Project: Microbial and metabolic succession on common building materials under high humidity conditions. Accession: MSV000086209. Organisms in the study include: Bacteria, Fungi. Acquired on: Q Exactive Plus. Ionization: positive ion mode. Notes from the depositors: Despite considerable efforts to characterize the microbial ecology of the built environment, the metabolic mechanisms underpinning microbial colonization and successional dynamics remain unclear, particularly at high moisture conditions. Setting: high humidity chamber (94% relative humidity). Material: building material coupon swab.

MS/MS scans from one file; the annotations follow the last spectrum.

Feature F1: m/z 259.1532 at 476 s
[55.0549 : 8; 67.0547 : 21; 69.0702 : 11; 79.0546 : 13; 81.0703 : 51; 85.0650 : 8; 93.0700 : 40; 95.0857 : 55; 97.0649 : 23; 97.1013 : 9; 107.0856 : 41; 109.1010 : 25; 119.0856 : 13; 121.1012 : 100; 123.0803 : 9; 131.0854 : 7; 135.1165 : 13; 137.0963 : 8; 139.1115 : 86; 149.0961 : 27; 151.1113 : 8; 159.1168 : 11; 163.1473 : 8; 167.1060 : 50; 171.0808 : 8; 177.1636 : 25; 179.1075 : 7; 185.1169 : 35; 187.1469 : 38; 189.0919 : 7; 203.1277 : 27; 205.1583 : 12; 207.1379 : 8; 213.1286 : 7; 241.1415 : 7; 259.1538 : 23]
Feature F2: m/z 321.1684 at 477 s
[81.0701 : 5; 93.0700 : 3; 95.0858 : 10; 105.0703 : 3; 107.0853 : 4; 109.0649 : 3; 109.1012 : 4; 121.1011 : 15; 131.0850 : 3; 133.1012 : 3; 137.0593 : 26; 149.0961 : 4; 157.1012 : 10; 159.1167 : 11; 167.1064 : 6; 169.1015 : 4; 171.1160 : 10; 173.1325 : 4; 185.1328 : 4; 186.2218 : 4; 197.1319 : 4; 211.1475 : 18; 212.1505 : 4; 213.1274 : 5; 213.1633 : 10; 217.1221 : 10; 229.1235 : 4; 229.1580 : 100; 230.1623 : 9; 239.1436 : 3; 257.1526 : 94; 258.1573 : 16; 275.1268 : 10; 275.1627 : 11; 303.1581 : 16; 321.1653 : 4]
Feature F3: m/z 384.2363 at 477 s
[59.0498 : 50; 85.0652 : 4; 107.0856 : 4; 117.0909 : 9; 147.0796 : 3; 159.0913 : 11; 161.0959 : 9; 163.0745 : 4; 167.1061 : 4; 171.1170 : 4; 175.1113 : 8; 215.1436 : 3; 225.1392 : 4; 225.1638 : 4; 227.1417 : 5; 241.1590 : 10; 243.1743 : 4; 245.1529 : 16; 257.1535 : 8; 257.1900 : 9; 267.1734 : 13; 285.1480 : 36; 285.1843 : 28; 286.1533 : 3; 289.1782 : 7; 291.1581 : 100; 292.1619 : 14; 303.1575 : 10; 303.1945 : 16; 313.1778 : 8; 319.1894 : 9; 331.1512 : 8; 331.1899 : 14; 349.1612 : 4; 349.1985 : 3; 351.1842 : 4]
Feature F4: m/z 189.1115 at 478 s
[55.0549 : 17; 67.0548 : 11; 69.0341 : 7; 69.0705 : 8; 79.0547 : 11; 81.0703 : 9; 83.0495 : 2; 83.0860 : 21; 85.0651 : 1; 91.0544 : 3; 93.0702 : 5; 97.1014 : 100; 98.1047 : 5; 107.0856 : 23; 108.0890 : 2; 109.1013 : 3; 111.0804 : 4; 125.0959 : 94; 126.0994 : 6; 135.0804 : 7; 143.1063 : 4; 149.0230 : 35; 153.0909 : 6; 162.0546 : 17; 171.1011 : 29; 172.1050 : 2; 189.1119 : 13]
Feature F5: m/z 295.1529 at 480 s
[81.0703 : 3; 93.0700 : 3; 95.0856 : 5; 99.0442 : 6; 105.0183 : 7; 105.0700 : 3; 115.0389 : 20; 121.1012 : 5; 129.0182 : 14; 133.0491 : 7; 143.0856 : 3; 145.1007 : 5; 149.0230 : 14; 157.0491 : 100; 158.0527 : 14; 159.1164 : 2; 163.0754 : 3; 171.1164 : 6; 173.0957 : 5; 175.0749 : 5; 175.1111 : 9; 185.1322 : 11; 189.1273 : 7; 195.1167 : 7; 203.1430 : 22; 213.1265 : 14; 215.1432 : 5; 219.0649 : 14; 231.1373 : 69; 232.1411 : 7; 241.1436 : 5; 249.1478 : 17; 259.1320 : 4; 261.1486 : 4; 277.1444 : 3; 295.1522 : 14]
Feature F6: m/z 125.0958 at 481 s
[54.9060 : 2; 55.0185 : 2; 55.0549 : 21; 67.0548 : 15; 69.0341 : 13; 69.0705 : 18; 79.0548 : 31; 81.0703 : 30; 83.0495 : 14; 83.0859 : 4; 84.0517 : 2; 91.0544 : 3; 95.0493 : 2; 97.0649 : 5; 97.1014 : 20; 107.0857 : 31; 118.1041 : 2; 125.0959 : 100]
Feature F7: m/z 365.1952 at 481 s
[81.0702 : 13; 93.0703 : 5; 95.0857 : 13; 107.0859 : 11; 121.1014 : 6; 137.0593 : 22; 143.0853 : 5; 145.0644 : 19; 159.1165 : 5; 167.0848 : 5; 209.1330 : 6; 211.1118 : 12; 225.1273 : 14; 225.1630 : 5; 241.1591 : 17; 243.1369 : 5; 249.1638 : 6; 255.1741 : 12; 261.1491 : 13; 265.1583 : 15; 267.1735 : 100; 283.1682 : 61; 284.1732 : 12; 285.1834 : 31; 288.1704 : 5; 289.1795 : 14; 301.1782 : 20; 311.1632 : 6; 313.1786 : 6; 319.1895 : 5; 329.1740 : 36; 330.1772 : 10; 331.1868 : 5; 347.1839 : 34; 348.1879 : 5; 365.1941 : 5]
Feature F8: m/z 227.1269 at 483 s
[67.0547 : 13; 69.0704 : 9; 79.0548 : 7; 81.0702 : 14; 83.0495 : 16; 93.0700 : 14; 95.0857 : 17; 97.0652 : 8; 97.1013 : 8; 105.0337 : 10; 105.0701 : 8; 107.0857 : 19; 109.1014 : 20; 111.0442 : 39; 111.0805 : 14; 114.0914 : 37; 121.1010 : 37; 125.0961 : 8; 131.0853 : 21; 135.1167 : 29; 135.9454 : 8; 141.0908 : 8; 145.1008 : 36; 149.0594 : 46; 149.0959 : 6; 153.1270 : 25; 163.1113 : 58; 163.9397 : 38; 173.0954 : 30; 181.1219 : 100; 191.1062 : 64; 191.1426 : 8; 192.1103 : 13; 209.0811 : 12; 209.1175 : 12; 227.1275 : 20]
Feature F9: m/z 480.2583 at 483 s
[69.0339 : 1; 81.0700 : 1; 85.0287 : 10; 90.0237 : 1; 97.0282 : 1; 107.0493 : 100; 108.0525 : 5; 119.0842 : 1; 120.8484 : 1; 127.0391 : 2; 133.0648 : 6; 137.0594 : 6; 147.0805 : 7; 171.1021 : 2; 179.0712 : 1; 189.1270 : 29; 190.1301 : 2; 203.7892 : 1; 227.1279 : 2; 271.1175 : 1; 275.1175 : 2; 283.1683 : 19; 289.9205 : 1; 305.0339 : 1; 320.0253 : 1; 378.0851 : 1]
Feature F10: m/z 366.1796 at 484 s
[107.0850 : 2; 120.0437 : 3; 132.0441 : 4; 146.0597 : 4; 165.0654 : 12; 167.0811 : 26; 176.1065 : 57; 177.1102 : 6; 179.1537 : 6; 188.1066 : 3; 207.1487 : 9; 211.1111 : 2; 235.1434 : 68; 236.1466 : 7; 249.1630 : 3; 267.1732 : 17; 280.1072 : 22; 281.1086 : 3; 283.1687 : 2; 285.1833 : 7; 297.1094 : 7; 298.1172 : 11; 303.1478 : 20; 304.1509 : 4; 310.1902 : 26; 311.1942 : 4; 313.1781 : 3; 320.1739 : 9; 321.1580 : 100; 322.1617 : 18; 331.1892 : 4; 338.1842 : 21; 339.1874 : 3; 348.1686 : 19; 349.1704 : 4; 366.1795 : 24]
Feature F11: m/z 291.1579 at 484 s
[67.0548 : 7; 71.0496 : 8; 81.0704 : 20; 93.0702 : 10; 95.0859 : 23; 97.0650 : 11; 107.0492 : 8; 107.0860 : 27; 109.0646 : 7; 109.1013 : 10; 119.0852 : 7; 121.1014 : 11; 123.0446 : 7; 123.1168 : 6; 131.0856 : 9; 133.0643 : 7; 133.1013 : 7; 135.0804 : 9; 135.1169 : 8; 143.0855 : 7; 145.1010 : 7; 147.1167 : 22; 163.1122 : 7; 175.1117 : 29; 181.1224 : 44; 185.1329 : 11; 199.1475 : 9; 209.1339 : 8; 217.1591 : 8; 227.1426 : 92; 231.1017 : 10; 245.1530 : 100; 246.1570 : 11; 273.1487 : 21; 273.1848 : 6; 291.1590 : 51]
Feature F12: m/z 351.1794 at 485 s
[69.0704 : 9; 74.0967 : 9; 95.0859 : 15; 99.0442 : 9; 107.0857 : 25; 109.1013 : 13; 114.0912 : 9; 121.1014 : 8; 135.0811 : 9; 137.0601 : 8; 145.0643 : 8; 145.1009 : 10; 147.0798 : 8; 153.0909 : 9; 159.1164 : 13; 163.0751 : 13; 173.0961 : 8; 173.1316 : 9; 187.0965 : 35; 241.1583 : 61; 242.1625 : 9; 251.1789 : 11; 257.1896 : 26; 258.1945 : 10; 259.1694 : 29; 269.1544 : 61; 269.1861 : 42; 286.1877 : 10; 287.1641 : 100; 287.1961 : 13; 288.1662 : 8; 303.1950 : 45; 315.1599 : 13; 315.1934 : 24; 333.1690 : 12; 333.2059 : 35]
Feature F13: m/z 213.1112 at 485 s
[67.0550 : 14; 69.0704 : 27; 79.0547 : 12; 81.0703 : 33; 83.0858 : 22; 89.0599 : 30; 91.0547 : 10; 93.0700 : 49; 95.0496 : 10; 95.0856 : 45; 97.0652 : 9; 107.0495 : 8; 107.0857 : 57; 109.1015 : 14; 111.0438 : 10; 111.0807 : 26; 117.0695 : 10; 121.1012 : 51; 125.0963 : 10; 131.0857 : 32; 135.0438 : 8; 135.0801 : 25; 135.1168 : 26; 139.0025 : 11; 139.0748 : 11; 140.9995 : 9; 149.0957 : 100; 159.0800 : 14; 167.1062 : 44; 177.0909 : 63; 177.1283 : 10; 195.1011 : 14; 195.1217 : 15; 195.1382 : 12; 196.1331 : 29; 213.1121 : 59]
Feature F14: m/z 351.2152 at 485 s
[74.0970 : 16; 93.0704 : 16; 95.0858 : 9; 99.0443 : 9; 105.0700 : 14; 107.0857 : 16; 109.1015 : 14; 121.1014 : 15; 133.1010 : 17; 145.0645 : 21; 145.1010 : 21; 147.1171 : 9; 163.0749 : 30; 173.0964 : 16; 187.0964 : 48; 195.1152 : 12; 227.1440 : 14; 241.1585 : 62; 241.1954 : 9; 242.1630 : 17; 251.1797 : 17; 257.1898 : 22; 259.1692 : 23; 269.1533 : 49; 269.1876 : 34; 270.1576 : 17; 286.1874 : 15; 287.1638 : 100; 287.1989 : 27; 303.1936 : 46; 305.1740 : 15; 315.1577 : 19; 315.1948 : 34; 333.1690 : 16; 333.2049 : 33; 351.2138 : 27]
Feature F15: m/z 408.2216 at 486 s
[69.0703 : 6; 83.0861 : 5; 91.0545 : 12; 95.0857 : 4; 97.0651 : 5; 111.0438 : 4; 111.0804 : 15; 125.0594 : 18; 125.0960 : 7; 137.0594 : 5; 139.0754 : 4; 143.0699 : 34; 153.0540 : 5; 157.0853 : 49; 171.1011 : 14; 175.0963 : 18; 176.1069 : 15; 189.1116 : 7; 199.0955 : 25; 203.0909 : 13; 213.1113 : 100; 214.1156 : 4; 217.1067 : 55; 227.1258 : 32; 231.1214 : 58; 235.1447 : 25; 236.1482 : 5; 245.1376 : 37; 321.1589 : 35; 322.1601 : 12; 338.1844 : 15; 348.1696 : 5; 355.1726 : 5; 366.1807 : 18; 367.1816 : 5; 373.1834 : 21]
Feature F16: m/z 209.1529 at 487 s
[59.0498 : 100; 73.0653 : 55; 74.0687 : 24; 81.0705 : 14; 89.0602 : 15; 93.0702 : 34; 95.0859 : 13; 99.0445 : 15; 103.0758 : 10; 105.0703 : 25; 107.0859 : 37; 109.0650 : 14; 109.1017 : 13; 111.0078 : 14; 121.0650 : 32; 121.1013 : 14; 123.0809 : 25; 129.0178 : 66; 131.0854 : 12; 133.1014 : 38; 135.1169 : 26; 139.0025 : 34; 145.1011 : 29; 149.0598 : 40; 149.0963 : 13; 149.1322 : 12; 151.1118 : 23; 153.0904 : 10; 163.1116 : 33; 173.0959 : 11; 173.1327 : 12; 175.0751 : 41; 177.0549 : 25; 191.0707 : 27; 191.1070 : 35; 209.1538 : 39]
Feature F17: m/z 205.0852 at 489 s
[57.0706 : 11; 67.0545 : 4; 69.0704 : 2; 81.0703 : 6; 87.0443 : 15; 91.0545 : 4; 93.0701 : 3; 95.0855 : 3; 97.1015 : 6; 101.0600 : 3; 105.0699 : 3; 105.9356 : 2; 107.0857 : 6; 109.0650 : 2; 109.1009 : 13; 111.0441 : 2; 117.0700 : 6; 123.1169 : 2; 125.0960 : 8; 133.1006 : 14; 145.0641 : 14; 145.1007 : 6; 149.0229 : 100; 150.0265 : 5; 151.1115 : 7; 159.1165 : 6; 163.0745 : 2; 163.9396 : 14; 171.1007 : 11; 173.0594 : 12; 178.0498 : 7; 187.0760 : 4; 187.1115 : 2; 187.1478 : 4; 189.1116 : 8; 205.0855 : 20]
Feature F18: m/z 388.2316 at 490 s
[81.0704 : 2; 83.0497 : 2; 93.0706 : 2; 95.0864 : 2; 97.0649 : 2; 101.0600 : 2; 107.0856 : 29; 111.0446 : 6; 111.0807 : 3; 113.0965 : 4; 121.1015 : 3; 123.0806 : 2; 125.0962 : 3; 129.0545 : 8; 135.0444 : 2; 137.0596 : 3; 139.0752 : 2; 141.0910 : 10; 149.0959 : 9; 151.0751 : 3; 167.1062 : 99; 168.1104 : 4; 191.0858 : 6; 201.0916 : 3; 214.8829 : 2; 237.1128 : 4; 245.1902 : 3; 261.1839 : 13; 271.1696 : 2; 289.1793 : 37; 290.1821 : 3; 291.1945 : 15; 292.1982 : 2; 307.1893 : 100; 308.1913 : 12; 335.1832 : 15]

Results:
F1 (259.1532): Tentative composition C13H23O5+.
Possible structures for C13H22O5 [M+H]+ (probability): 10-(oxiran-2-ylmethoxy)-10-oxodecanoic acid, O=C(O)CCCCCCCCC(=O)OCC1CO1: 24%; none of these: 76%
Peaks: 55.0549 C4H7+; 67.0547 C5H7+; 69.0702 C5H9+; 79.0546 C6H7+; 81.0703 C6H9+; 85.0650 C5H9O+; 93.0700 C7H9+; 95.0857 C7H11+; 97.0649 C6H9O+; 97.1013 C7H13+; 107.0856 C8H11+; 109.1010 C8H13+; 119.0856 C9H11+; 121.1012 C9H13+; 123.0803 C8H11O+; 131.0854 C10H11+; 135.1165 C10H15+; 137.0963 C9H13O+; 139.1115 C9H15O+; 149.0961 C10H13O+; 151.1113 C10H15O+; 159.1168 C12H15+; 163.1473 C12H19+ (CH4O5 lost); 167.1060 C10H15O2+ (C3H8O3 lost); 171.0808 C12H11O+ (CH12O4 lost); 185.1169 C10H17O3+ (C3H6O2 lost); 203.1277 C10H19O4+ (C3H4O lost); 259.1538 precursor
F2 (321.1684): Ion C18H25O5+, likely [M+H]+ of C18H24O5; structure open. (p = 0.95).
Peaks: 81.0701 C6H9+; 95.0858 C7H11+; 121.1011 C9H13+; 137.0593 C8H9O2+; 157.1012 C12H13+; 159.1167 C12H15+; 167.1064 C10H15O2+; 169.1015 C13H13+; 171.1160 C13H15+; 211.1475 C16H19+; 213.1274 C15H17O+; 213.1633 C16H21+; 217.1221 C14H17O2+; 229.1580 C16H21O+ (C2H4O4 lost); 257.1526 C17H21O2+ (CH2O2 + H2O lost); 275.1268 C16H19O4+ (C2H6O lost); 303.1581 C18H23O4+ (H2O lost)
F3 (384.2363): Ion C20H34NO6+, likely [M+NH4]+ of C20H30O6; structure open. (p = 0.94).
Peaks: 59.0498 C3H7O+; 107.0856 C8H11+; 117.0909 C6H13O2+; 161.0959 C11H13O+; 167.1061 C10H15O2+; 175.1113 C12H15O+; 241.1590 C17H21O+; 257.1535 C17H21O2+; 257.1900 C18H25O+; 267.1734 C19H23O+; 285.1480 C18H21O3+ (C2H13NO3 lost); 285.1843 C19H25O2+ (CH9NO4 lost); 291.1581 C17H23O4+ (C3H11NO2 lost); 303.1575 C18H23O4+ (C2H11NO2 lost); 303.1945 C19H27O3+ (CH7NO3 lost); 319.1894 C19H27O4+ (CH7NO2 lost); 331.1899 C20H27O4+ (2 H2O + NH3 lost)
F4 (189.1115): Putatively Azelaic acid (C9H16O4, [M+H]+): O=C(O)CCCCCCCC(=O)O Shorthand FA 9:1;O2. No standard was run, so an isomer is possible.
Peaks: 55.0549 C4H7+; 67.0548 C5H7+; 69.0341 C4H5O+; 69.0705 C5H9+; 79.0547 C6H7+; 81.0703 C6H9+; 83.0495 C5H7O+; 83.0860 C6H11+; 85.0651 C5H9O+; 91.0544 C7H7+ (C2H10O4 lost); 93.0702 C7H9+ (C2H8O4 lost); 97.1014 C7H13+ (C2H4O4 lost); 107.0856 C8H11+ (CH6O4 lost); 109.1013 C8H13+ (CH4O4 lost); 111.0804 C7H11O+ (C2H6O3 lost); 125.0959 C8H13O+ (CH2O2 + H2O lost); 135.0804 C9H11O+ (3 H2O lost); 143.1063 C8H15O2+ (CH2O2 lost); 153.0909 C9H13O2+ (2 H2O lost); 171.1011 C9H15O3+ (H2O lost); 189.1119 precursor
F5 (295.1529): The ion is C16H23O5+.
Peaks: 95.0856 C7H11+; 99.0442 C5H7O2+; 105.0183 C3H5O4+; 115.0389 C5H7O3+; 121.1012 C9H13+; 129.0182 C5H5O4+; 133.0491 C5H9O4+; 145.1007 C11H13+; 149.0230 C8H5O3+; 157.0491 C7H9O4+; 171.1164 C13H15+; 173.0957 C12H13O+; 175.0749 C11H11O2+; 175.1111 C12H15O+; 185.1322 C14H17+; 189.1273 C13H17O+; 195.1167 C15H15+; 203.1430 C14H19O+ (C2H4O4 lost); 213.1265 C15H17O+ (CH6O4 lost); 215.1432 C15H19O+ (CH4O4 lost); 231.1373 C15H19O2+ (CH2O2 + H2O lost); 241.1436 C13H21O4+ (C3H2O lost); 249.1478 C15H21O3+ (CH2O2 lost); 259.1320 C16H19O3+ (2 H2O lost); 295.1522 precursor
F6 (125.0958): The ion is C8H13O+. Possibly formed in the source. (p = 1.00).
Peaks: 55.0185 C3H3O+ (C5H10 lost); 55.0549 C4H7+ (C4H6O lost); 67.0548 C5H7+ (C3H6O lost); 69.0341 C4H5O+ (C4H8 lost); 69.0705 C5H9+ (C3H4O lost); 79.0548 C6H7+ (C2H6O lost); 81.0703 C6H9+ (C2H4O lost); 83.0495 C5H7O+ (C3H6 lost); 83.0859 C6H11+ (C2H2O lost); 91.0544 C7H7+ (CH6O lost); 95.0493 C6H7O+ (C2H6 lost); 97.0649 C6H9O+ (C2H4 lost); 97.1014 C7H13+ (CO lost); 107.0857 C8H11+ (H2O lost); 125.0959 precursor
F7 (365.1952): Ion C20H29O6+, likely [M+H]+ of C20H28O6; structure open. (p = 0.92).
Peaks: 81.0702 C6H9+; 93.0703 C7H9+; 95.0857 C7H11+; 107.0859 C8H11+; 121.1014 C9H13+; 137.0593 C8H9O2+; 143.0853 C11H11+; 145.0644 C10H9O+; 159.1165 C12H15+; 167.0848 C13H11+; 225.1630 C17H21+; 241.1591 C17H21O+; 243.1369 C16H19O2+; 249.1638 C19H21+; 255.1741 C18H23O+; 261.1491 C16H21O3+; 265.1583 C19H21O+; 267.1735 C19H23O+ (CH6O5 lost); 283.1682 C19H23O2+ (CH6O4 lost); 289.1795 C18H25O3+ (C2H4O3 lost); 311.1632 C20H23O3+ (3 H2O lost); 319.1895 C19H27O4+ (CH2O2 lost); 329.1740 C20H25O4+ (2 H2O lost); 347.1839 C20H27O5+ (H2O lost); 365.1941 precursor
F8 (227.1269): The ion is C12H19O4+. Possibly formed in the source. (p = 1.00).
Peaks: 67.0547 C5H7+; 69.0704 C5H9+; 79.0548 C6H7+; 81.0702 C6H9+; 83.0495 C5H7O+; 93.0700 C7H9+; 95.0857 C7H11+; 97.0652 C6H9O+; 97.1013 C7H13+; 105.0337 C7H5O+; 105.0701 C8H9+; 107.0857 C8H11+; 109.1014 C8H13+; 111.0442 C6H7O2+; 111.0805 C7H11O+; 121.1010 C9H13+; 125.0961 C8H13O+; 131.0853 C10H11+ (C2H8O4 lost); 135.1167 C10H15+ (C2H4O4 lost); 141.0908 C8H13O2+ (C4H6O2 lost); 145.1008 C11H13+ (CH6O4 lost); 149.0594 C9H9O2+ (C3H10O2 lost); 149.0959 C10H13O+ (C2H6O3 lost); 153.1270 C10H17O+ (C2H2O3 lost); 163.1113 C11H15O+ (CH2O2 + H2O lost); 173.0954 C12H13O+ (3 H2O lost); 181.1219 C11H17O2+ (CH2O2 lost); 191.1062 C12H15O2+ (2 H2O lost); 209.1175 C12H17O3+ (H2O lost); 227.1275 precursor
F9 (480.2583): Neutral formula C25H34O8 ([M+NH4]+); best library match 2-[1,7-bis(4-hydroxyphenyl)heptan-3-yloxy]-6-(hydroxymethyl)oxane-3,4,5-triol, SMILES OCC1OC(OC(CCCCc2ccc(O)cc2)CCc2ccc(O)cc2)C(O)C(O)C1O. A positional isomer or stereoisomer could give the same spectrum.
Peaks: 69.0339 C4H5O+; 85.0287 C4H5O2+; 97.0282 C5H5O2+; 107.0493 C7H7O+; 127.0391 C6H7O3+; 133.0648 C9H9O+; 147.0805 C10H11O+; 189.1270 C13H17O+; 283.1683 C19H23O2+
F10 (366.1796): [M+H]+, C21H23N3O3, c12ccccc1C(=O)C1(CC34NC(=O)C5(CCCN5C3=O)CC4C1(C)C)N2, Brevianamide A [level 2].
Peaks: 132.0441 C8H6NO+; 146.0597 C9H8NO+; 165.0654 C8H9N2O2+; 167.0811 C8H11N2O2+; 176.1065 C11H14NO+; 179.1537 C11H19N2+; 188.1066 C12H14NO+; 207.1487 C12H19N2O+; 235.1434 C13H19N2O2+; 280.1072 C16H14N3O2+ (C5H10O lost); 298.1172 C16H16N3O3+ (C5H8 lost); 303.1478 C20H19N2O+ (CH5NO2 lost); 310.1902 C19H24N3O+ (C2O2 lost); 366.1795 precursor
F11 (291.1579): The ion is C17H23O4+. (p = 0.98).
Peaks: 67.0548 C5H7+; 71.0496 C4H7O+; 81.0704 C6H9+; 93.0702 C7H9+; 95.0859 C7H11+; 97.0650 C6H9O+; 107.0492 C7H7O+; 107.0860 C8H11+; 109.0646 C7H9O+; 109.1013 C8H13+; 119.0852 C9H11+; 121.1014 C9H13+; 123.0446 C7H7O2+; 123.1168 C9H15+; 131.0856 C10H11+; 133.0643 C9H9O+; 133.1013 C10H13+; 135.0804 C9H11O+; 135.1169 C10H15+; 143.0855 C11H11+; 145.1010 C11H13+; 147.1167 C11H15+; 163.1122 C11H15O+; 175.1117 C12H15O+; 181.1224 C11H17O2+; 185.1329 C14H17+; 199.1475 C15H19+ (C2H4O4 lost); 217.1591 C15H21O+ (C2H2O3 lost); 227.1426 C16H19O+ (CH2O2 + H2O lost); 231.1017 C14H15O3+ (C3H8O lost); 245.1530 C16H21O2+ (CH2O2 lost); 273.1487 C17H21O3+ (H2O lost); 291.1590 precursor
F12 (351.1794): Ion C19H27O6+, likely [M+H]+ of C19H26O6; structure open. (p = 0.91).
Possible structures for C19H26O6 [M+H]+ (probability): gibberellin A2, CC1(O)CC23CC1CCC2C12CCC(O)C(C)(C(=O)O1)C2C3C(=O)O: 24%; CC12C(=O)OC3(CCC1O)C1CCC4CC1(CC4CO)C(C(=O)O)C32: 4%; C=C1CC23CC1CCC2C1(O)CCC(O)C(C)(C(=O)O)C1C3C(=O)O (in silico): 3%; none of these: 69%
Peaks: 69.0704 C5H9+; 95.0859 C7H11+; 99.0442 C5H7O2+; 107.0857 C8H11+; 109.1013 C8H13+; 121.1014 C9H13+; 135.0811 C9H11O+; 137.0601 C8H9O2+; 145.0643 C10H9O+; 145.1009 C11H13+; 147.0798 C10H11O+; 153.0909 C9H13O2+; 159.1164 C12H15+; 163.0751 C10H11O2+; 173.0961 C12H13O+; 173.1316 C13H17+; 187.0965 C9H15O4+; 241.1583 C17H21O+; 259.1694 C17H23O2+ (C2H4O4 lost); 269.1544 C18H21O2+ (CH6O4 lost); 287.1641 C18H23O3+ (CH2O2 + H2O lost); 315.1599 C19H23O4+ (2 H2O lost); 333.1690 C19H25O5+ (H2O lost)
F13 (213.1112): The ion is C11H17O4+.
Peaks: 67.0550 C5H7+; 69.0704 C5H9+; 79.0547 C6H7+; 81.0703 C6H9+; 83.0858 C6H11+; 89.0599 C4H9O2+; 91.0547 C7H7+; 93.0700 C7H9+; 95.0496 C6H7O+; 95.0856 C7H11+; 97.0652 C6H9O+; 107.0495 C7H7O+; 107.0857 C8H11+; 109.1015 C8H13+; 111.0438 C6H7O2+; 111.0807 C7H11O+; 117.0695 C9H9+ (C2H8O4 lost); 121.1012 C9H13+ (C2H4O4 lost); 125.0963 C8H13O+ (C3H4O3 lost); 131.0857 C10H11+ (CH6O4 lost); 135.0438 C8H7O2+ (C3H10O2 lost); 135.0801 C9H11O+ (C2H6O3 lost); 135.1168 C10H15+ (CH2O4 lost); 139.0748 C8H11O2+ (C3H6O2 lost); 149.0957 C10H13O+ (CH2O2 + H2O lost); 159.0800 C11H11O+ (3 H2O lost); 167.1062 C10H15O2+ (CH2O2 lost); 177.0909 C11H13O2+ (2 H2O lost); 195.1011 C11H15O3+ (H2O lost); 213.1121 precursor
F14 (351.2152): Ion C20H31O5+, likely [M+H]+ of C20H30O5; structure open.
Peaks: 93.0704 C7H9+; 95.0858 C7H11+; 99.0443 C5H7O2+; 105.0700 C8H9+; 107.0857 C8H11+; 109.1015 C8H13+; 121.1014 C9H13+; 133.1010 C10H13+; 145.0645 C10H9O+; 145.1010 C11H13+; 147.1171 C11H15+; 163.0749 C10H11O2+; 173.0964 C12H13O+; 187.0964 C9H15O4+; 241.1585 C17H21O+; 241.1954 C18H25+; 251.1797 C19H23+; 257.1898 C18H25O+ (C2H6O4 lost); 259.1692 C17H23O2+ (C3H8O3 lost); 269.1533 C18H21O2+ (C2H10O3 lost); 287.1638 C18H23O3+ (C2H8O2 lost); 305.1740 C18H25O4+ (C2H6O lost); 315.1948 C20H27O3+ (2 H2O lost); 333.2049 C20H29O4+ (H2O lost); 351.2138 precursor
F15 (408.2216): Ion C18H34NO9+, likely [M+NH4]+ of C18H30O9; structure open. (p = 0.96).
Peaks: 69.0703 C5H9+; 83.0861 C6H11+; 91.0545 C7H7+; 95.0857 C7H11+; 97.0651 C6H9O+; 111.0438 C6H7O2+; 111.0804 C7H11O+; 125.0594 C7H9O2+; 125.0960 C8H13O+; 137.0594 C8H9O2+; 139.0754 C8H11O2+; 143.0699 C7H11O3+; 153.0540 C8H9O3+; 157.0853 C8H13O3+; 171.1011 C9H15O3+; 175.0963 C8H15O4+; 176.1069 C11H14NO+; 189.1116 C9H17O4+; 199.0955 C10H15O4+; 203.0909 C9H15O5+; 213.1113 C11H17O4+; 217.1067 C10H17O5+; 245.1376 C12H21O5+
F16 (209.1529): The ion is C13H21O2+. (p = 0.97).
Peaks: 59.0498 C3H7O+; 73.0653 C4H9O+; 81.0705 C6H9+; 93.0702 C7H9+; 95.0859 C7H11+; 99.0445 C5H7O2+; 103.0758 C5H11O2+; 105.0703 C8H9+; 107.0859 C8H11+; 109.0650 C7H9O+; 109.1017 C8H13+; 121.0650 C8H9O+ (C5H12O lost); 121.1013 C9H13+ (C4H8O2 lost); 123.0809 C8H11O+ (C5H10O lost); 131.0854 C10H11+ (C3H10O2 lost); 133.1014 C10H13+ (C3H8O2 lost); 135.1169 C10H15+ (C3H6O2 lost); 145.1011 C11H13+ (C2H8O2 lost); 149.0963 C10H13O+ (C3H8O lost); 149.1322 C11H17+ (C2H4O2 lost); 151.1118 C10H15O+ (C3H6O lost); 153.0904 C9H13O2+ (C4H8 lost); 163.1116 C11H15O+ (C2H6O lost); 173.1327 C13H17+ (2 H2O lost); 209.1538 precursor
F17 (205.0852): The ion is C12H13O3+.
Peaks: 57.0706 C4H9+; 81.0703 C6H9+; 87.0443 C4H7O2+; 91.0545 C7H7+; 107.0857 C8H11+ (C4H2O3 lost); 117.0700 C9H9+ (C3H4O3 lost); 133.1006 C10H13+ (C2O3 lost); 145.0641 C10H9O+ (C2H4O2 lost); 149.0229 C8H5O3+ (C4H8 lost); 173.0594 C11H9O2+ (CH4O lost); 187.0760 C12H11O2+ (H2O lost); 205.0855 precursor
F18 (388.2316): Ion C19H34NO7+, likely [M+NH4]+ of C19H30O7; structure open.
Peaks: 107.0856 C8H11+; 111.0446 C6H7O2+; 129.0545 C6H9O3+; 141.0910 C8H13O2+; 149.0959 C10H13O+; 167.1062 C10H15O2+; 191.0858 C15H11+; 261.1839 C17H25O2+; 289.1793 C18H25O3+ (CH9NO4 lost); 291.1945 C18H27O3+ (CH7NO4 lost); 307.1893 C18H27O4+ (CH7NO3 lost)
